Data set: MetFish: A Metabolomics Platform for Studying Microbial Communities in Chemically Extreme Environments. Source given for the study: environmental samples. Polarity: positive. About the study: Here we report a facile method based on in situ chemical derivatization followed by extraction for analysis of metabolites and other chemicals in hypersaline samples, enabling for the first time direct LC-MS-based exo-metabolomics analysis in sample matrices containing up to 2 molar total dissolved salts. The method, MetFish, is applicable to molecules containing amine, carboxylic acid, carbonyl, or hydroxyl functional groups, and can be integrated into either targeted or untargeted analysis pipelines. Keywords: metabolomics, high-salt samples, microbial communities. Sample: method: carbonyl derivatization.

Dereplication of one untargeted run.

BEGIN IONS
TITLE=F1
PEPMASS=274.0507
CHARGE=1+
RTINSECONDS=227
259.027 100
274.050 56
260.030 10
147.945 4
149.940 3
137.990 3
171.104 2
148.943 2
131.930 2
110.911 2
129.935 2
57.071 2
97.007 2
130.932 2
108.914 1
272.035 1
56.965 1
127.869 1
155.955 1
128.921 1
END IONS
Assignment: C12H13NNaO3S+; most likely C12H13NO3S as [M+Na]+. No structure assigned. Class: Naphthalenes. Another ion of the same compound would help confirm this. (p = 0.93)

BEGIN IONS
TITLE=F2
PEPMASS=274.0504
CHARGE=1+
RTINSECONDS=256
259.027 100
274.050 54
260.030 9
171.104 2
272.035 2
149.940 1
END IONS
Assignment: C12H13NNaO3S+; most likely C12H13NO3S as [M+Na]+. No structure assigned. Class: Naphthalenes. Another ion of the same compound would help confirm this. (p = 0.91)

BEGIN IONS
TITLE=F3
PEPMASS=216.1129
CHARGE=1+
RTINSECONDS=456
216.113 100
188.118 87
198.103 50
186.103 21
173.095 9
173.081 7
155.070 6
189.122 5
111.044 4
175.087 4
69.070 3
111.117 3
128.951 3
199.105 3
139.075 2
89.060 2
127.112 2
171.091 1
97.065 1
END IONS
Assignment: C12H14N3O+; most likely C12H13N3O as [M+H]+. No structure assigned. (p = 0.98).
Annotated peaks: 216.113 C12H14N3O+ (precursor); 198.103 C12H12N3+ loss of H2O; 188.118 C11H14N3+ loss of CO; 186.103 C11H12N3+ loss of CH2O; 175.087 C10H11N2O+ loss of C2H3N

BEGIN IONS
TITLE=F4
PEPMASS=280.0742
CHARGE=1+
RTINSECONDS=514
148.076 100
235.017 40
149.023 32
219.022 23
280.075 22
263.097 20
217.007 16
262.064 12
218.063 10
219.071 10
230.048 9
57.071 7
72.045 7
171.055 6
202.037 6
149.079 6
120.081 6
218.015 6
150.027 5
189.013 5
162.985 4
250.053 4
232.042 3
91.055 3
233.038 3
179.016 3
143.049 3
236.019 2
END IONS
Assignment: C12H14N3O3S+; most likely C12H13N3O3S as [M+H]+. No structure assigned. (p = 0.95).
Annotated peaks: 280.075 C12H14N3O3S+ (precursor); 262.064 C12H12N3O2S+ loss of H2O; 235.017 C10H7N2O3S+ loss of C2H7N; 219.022 C10H7N2O2S+ loss of C2H7NO; 189.013 C9H5N2OS+ loss of C3H9NO2; 171.055 C10H7N2O+; 149.023 C8H5O3+; 148.076 C9H10NO+; 120.081 C8H10N+; 72.045 C3H6NO+; 57.071 C4H9+

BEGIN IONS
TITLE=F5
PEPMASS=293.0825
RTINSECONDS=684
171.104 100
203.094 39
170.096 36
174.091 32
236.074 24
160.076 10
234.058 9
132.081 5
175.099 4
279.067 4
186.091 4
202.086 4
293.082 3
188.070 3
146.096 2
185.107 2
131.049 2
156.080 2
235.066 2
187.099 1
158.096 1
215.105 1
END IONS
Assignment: Unknown.
